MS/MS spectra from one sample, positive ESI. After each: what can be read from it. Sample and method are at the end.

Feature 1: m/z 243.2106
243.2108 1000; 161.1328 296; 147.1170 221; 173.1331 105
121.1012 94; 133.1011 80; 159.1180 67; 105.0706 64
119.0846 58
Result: Composition C18H27+; not identified further. It comes off at 375 s.
Peaks:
- 105.0706: C8H9+ (C10H18 lost)
- 121.1012: C9H13+ (C9H14 lost)
- 133.1011: C10H13+ (C8H14 lost)
- 147.1170: C11H15+ (C7H12 lost)
- 161.1328: C12H17+ (C6H10 lost)
- 173.1331: C13H17+ (C5H10 lost)
- 243.2108: C18H27+ precursor

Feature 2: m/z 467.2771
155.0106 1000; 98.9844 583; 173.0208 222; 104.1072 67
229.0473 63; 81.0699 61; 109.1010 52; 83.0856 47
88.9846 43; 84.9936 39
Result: Composition C22H44O8P+; not identified further. Class: Glycerophospholipids. It comes off at 365 s.
Peaks:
- 81.0699: C6H9+
- 83.0856: C6H11+
- 98.9844: H4O4P+
- 109.1010: C8H13+
- 155.0106: C3H8O5P+
- 173.0208: C3H10O6P+
- 229.0473: C6H14O7P+

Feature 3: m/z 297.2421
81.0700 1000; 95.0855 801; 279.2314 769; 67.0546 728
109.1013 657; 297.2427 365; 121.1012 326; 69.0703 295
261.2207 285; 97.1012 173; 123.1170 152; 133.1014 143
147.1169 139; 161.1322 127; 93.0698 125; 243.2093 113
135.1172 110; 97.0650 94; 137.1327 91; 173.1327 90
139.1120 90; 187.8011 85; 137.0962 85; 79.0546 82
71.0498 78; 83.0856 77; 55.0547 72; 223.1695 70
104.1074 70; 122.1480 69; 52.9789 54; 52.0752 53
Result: Composition C18H33O3+; not identified further. It comes off at 373 s.
Peaks:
- 55.0547: C4H7+
- 67.0546: C5H7+
- 69.0703: C5H9+
- 71.0498: C4H7O+
- 79.0546: C6H7+
- 81.0700: C6H9+
- 83.0856: C6H11+
- 93.0698: C7H9+
- 95.0855: C7H11+
- 97.0650: C6H9O+
- 97.1012: C7H13+
- 109.1013: C8H13+ (C10H20O3 lost)
- 121.1012: C9H13+ (C9H20O3 lost)
- 123.1170: C9H15+ (C9H18O3 lost)
- 133.1014: C10H13+ (C8H20O3 lost)
- 135.1172: C10H15+ (C8H18O3 lost)
- 137.0962: C9H13O+ (C9H20O2 lost)
- 137.1327: C10H17+ (C8H16O3 lost)
- 139.1120: C9H15O+ (C9H18O2 lost)
- 147.1169: C11H15+ (C7H18O3 lost)
- 161.1322: C12H17+ (C6H16O3 lost)
- 223.1695: C14H23O2+ (C4H10O lost)
- 261.2207: C18H29O+ (2 H2O lost)
- 279.2314: C18H31O2+ (H2O lost)
- 297.2427: C18H33O3+ precursor

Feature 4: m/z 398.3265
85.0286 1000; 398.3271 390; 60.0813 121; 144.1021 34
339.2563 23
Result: Composition C23H44NO4+; not identified further. Class: Fatty Acyls. It comes off at 374 s.
Peaks:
- 60.0813: C3H10N+
- 85.0286: C4H5O2+
- 398.3271: C23H44NO4+ precursor

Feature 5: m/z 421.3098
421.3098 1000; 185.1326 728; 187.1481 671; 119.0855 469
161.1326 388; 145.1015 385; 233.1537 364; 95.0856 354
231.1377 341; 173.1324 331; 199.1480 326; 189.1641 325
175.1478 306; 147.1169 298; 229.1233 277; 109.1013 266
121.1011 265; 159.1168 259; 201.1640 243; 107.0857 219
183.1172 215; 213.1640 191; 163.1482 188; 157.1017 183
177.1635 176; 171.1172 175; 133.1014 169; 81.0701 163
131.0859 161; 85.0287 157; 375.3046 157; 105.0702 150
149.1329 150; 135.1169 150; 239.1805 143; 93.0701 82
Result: Composition C29H41O2+; not identified further. It comes off at 366 s.
Peaks:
- 81.0701: C6H9+
- 85.0287: C4H5O2+
- 93.0701: C7H9+
- 95.0856: C7H11+
- 105.0702: C8H9+
- 107.0857: C8H11+
- 109.1013: C8H13+
- 119.0855: C9H11+
- 121.1011: C9H13+
- 131.0859: C10H11+
- 133.1014: C10H13+
- 135.1169: C10H15+
- 145.1015: C11H13+
- 147.1169: C11H15+
- 149.1329: C11H17+
- 157.1017: C12H13+
- 159.1168: C12H15+
- 161.1326: C12H17+
- 163.1482: C12H19+
- 171.1172: C13H15+
- 173.1324: C13H17+
- 175.1478: C13H19+
- 177.1635: C13H21+
- 183.1172: C14H15+
- 185.1326: C14H17+
- 187.1481: C14H19+
- 189.1641: C14H21+
- 199.1480: C15H19+
- 201.1640: C15H21+
- 213.1640: C16H21+
- 229.1233: C15H17O2+ (C14H24 lost)
- 231.1377: C15H19O2+ (C14H22 lost)
- 233.1537: C15H21O2+ (C14H20 lost)
- 239.1805: C18H23+ (C11H18O2 lost)
- 375.3046: C28H39+ (CH2O2 lost)
- 421.3098: C29H41O2+ precursor

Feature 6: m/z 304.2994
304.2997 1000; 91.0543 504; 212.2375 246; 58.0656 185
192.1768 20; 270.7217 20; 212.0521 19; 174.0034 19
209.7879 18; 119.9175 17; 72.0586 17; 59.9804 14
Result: Benzododecinium, CCCCCCCCCCCC[N+](C)(C)Cc1ccccc1 or a close isomer (C21H38N, [M]+). Class: Benzene and substituted derivatives. It comes off at 372 s.
Peaks:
- 58.0656: C3H8N+
- 91.0543: C7H7+
- 212.2375: C14H30N+ (C7H8 lost)
- 304.2997: C21H38N+ precursor
Possible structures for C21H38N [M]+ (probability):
- 96% Benzododecinium, CCCCCCCCCCCC[N+](C)(C)Cc1ccccc1
- 4% none of these

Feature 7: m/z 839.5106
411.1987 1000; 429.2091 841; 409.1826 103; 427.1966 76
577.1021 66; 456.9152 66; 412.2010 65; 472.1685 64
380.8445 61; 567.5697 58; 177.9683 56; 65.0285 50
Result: Unassigned. It comes off at 346 s.

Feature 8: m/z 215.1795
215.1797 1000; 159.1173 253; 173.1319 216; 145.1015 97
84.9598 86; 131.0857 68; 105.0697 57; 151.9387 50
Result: Composition C16H23+; not identified further. It comes off at 382 s.
Peaks:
- 105.0697: C8H9+ (C8H14 lost)
- 131.0857: C10H11+ (C6H12 lost)
- 145.1015: C11H13+ (C5H10 lost)
- 159.1173: C12H15+ (C4H8 lost)
- 173.1319: C13H17+ (C3H6 lost)
- 215.1797: C16H23+ precursor

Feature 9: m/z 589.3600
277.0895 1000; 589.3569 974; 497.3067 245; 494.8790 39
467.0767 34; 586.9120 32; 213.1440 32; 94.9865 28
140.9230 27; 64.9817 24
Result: Unknown. It comes off at 346 s.

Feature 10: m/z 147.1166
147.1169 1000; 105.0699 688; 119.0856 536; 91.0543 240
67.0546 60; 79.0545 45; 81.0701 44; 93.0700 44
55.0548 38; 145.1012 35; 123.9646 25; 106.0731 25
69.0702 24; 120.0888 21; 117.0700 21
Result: Composition C11H15+; not identified further. It comes off at 345 s.
Peaks:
- 55.0548: C4H7+ (C7H8 lost)
- 67.0546: C5H7+ (C6H8 lost)
- 79.0545: C6H7+ (C5H8 lost)
- 81.0701: C6H9+ (C5H6 lost)
- 91.0543: C7H7+ (C4H8 lost)
- 93.0700: C7H9+ (C4H6 lost)
- 105.0699: C8H9+ (C3H6 lost)
- 119.0856: C9H11+ (C2H4 lost)
- 147.1169: C11H15+ precursor

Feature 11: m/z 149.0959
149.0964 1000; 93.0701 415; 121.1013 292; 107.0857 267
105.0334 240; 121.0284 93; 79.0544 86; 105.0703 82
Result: Composition C10H13O+; not identified further. It comes off at 377 s.
Peaks:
- 79.0544: C6H7+ (C4H6O lost)
- 93.0701: C7H9+ (C3H4O lost)
- 105.0334: C7H5O+ (C3H8 lost)
- 105.0703: C8H9+ (C2H4O lost)
- 107.0857: C8H11+ (C2H2O lost)
- 121.1013: C9H13+ (CO lost)
- 149.0964: C10H13O+ precursor

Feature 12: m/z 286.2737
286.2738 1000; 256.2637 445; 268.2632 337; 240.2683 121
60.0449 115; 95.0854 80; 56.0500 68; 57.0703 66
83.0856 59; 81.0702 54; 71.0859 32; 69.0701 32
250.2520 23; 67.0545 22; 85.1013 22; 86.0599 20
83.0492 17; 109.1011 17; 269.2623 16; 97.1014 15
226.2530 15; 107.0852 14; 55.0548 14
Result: Composition C17H36NO2+; not identified further. Class: Organooxygen compounds. It comes off at 350 s.
Peaks:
- 56.0500: C3H6N+
- 57.0703: C4H9+
- 60.0449: C2H6NO+
- 67.0545: C5H7+
- 69.0701: C5H9+
- 71.0859: C5H11+
- 81.0702: C6H9+
- 83.0856: C6H11+
- 85.1013: C6H13+
- 86.0599: C4H8NO+
- 95.0854: C7H11+ (C10H25NO2 lost)
- 240.2683: C16H34N+ (CH2O2 lost)
- 250.2520: C17H32N+ (2 H2O lost)
- 256.2637: C16H34NO+ (CH2O lost)
- 268.2632: C17H34NO+ (H2O lost)
- 286.2738: C17H36NO2+ precursor

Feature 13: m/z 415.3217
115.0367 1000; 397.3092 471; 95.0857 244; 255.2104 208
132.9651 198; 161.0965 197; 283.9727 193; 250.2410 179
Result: Unknown. It comes off at 380 s.

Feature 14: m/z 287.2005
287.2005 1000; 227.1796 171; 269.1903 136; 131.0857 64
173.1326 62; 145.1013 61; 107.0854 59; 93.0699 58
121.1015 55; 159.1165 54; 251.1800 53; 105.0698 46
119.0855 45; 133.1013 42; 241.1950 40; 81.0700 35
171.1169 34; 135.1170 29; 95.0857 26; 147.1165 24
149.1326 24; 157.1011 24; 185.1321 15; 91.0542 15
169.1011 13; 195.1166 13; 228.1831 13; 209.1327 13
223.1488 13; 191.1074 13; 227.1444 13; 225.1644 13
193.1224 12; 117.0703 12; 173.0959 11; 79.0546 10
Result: Composition C19H27O2+; not identified further. May be an in-source fragment. It comes off at 344 s.
Peaks:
- 79.0546: C6H7+
- 81.0700: C6H9+
- 91.0542: C7H7+ (C12H20O2 lost)
- 93.0699: C7H9+ (C12H18O2 lost)
- 95.0857: C7H11+ (C12H16O2 lost)
- 105.0698: C8H9+ (C11H18O2 lost)
- 107.0854: C8H11+ (C11H16O2 lost)
- 117.0703: C9H9+ (C10H18O2 lost)
- 119.0855: C9H11+ (C10H16O2 lost)
- 121.1015: C9H13+ (C10H14O2 lost)
- 131.0857: C10H11+ (C9H16O2 lost)
- 133.1013: C10H13+ (C9H14O2 lost)
- 135.1170: C10H15+ (C9H12O2 lost)
- 145.1013: C11H13+ (C8H14O2 lost)
- 147.1165: C11H15+ (C8H12O2 lost)
- 149.1326: C11H17+ (C8H10O2 lost)
- 157.1011: C12H13+ (C7H14O2 lost)
- 159.1165: C12H15+ (C7H12O2 lost)
- 169.1011: C13H13+ (C6H14O2 lost)
- 171.1169: C13H15+ (C6H12O2 lost)
- 173.0959: C12H13O+ (C7H14O lost)
- 173.1326: C13H17+ (C6H10O2 lost)
- 185.1321: C14H17+ (C5H10O2 lost)
- 191.1074: C12H15O2+ (C7H12 lost)
- 193.1224: C12H17O2+ (C7H10 lost)
- 209.1327: C16H17+ (C3H10O2 lost)
- 223.1488: C17H19+ (C2H8O2 lost)
- 225.1644: C17H21+ (C2H6O2 lost)
- 227.1796: C17H23+ (C2H4O2 lost)
- 241.1950: C18H25+ (CH2O2 lost)
- 251.1800: C19H23+ (2 H2O lost)
- 269.1903: C19H25O+ (H2O lost)
- 287.2005: C19H27O2+ precursor

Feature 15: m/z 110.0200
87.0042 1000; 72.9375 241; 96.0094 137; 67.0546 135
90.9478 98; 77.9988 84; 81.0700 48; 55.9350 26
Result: No confident match or formula. It comes off at 361 s.

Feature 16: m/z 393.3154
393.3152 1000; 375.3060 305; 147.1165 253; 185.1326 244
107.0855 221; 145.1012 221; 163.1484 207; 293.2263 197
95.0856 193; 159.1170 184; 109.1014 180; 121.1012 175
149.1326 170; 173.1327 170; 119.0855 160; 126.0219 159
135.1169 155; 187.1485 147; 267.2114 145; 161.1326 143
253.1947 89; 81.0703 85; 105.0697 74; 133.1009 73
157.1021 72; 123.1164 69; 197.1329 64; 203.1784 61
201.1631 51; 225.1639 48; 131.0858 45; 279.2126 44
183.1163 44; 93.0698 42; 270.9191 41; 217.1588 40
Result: Composition C28H41O+; not identified further. It comes off at 365 s.
Peaks:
- 81.0703: C6H9+
- 93.0698: C7H9+
- 95.0856: C7H11+
- 105.0697: C8H9+
- 107.0855: C8H11+
- 109.1014: C8H13+
- 119.0855: C9H11+
- 121.1012: C9H13+
- 123.1164: C9H15+
- 131.0858: C10H11+
- 133.1009: C10H13+
- 135.1169: C10H15+
- 145.1012: C11H13+
- 147.1165: C11H15+
- 149.1326: C11H17+
- 157.1021: C12H13+
- 159.1170: C12H15+
- 161.1326: C12H17+
- 163.1484: C12H19+
- 173.1327: C13H17+
- 183.1163: C14H15+
- 185.1326: C14H17+
- 187.1485: C14H19+
- 197.1329: C15H17+ (C13H24O lost)
- 201.1631: C15H21+ (C13H20O lost)
- 217.1588: C15H21O+ (C13H20 lost)
- 225.1639: C17H21+ (C11H20O lost)
- 253.1947: C19H25+ (C9H16O lost)
- 267.2114: C20H27+ (C8H14O lost)
- 293.2263: C22H29+ (C6H12O lost)
- 375.3060: C28H39+ (H2O lost)
- 393.3152: C28H41O+ precursor

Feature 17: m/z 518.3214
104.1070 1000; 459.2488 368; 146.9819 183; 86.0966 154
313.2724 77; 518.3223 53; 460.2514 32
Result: [M+Na]+ of LPC 16:0, C24H50NO7P; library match, given at the level the spectrum supports. Class: lysophosphatidylcholine. It comes off at 374 s.
Peaks:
- 86.0966: C5H12N+
- 104.1070: C5H14NO+
- 146.9819: C2H5NaO4P+
- 459.2488: C21H41NaO7P+ (C3H9N lost)
- 518.3223: C24H50NNaO7P+ precursor

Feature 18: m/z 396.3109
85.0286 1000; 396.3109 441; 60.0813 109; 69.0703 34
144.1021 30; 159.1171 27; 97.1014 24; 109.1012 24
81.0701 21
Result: Composition C23H42NO4+; not identified further. Class: Fatty Acyls. It comes off at 353 s.
Peaks:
- 60.0813: C3H10N+
- 85.0286: C4H5O2+
- 396.3109: C23H42NO4+ precursor

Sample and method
Sample origin: Mus musculus
MS platform: Q Exactive
Sample metadata: method: C18 reverse phase, positive mode, Q Exactive; social defeat: SHC; treatment: heat-killed Mycobacterium vaccae immunization (vs vehicle); latitude and longitude as deposited: 40.10 N, 107.25 W; material: feces; setting: chronic disruption of rhythms; strain: C57BL/6N; time: day -1
Dataset: ONR Primary - Stool
Tags: GNPS, stool, sleep, metabolomics
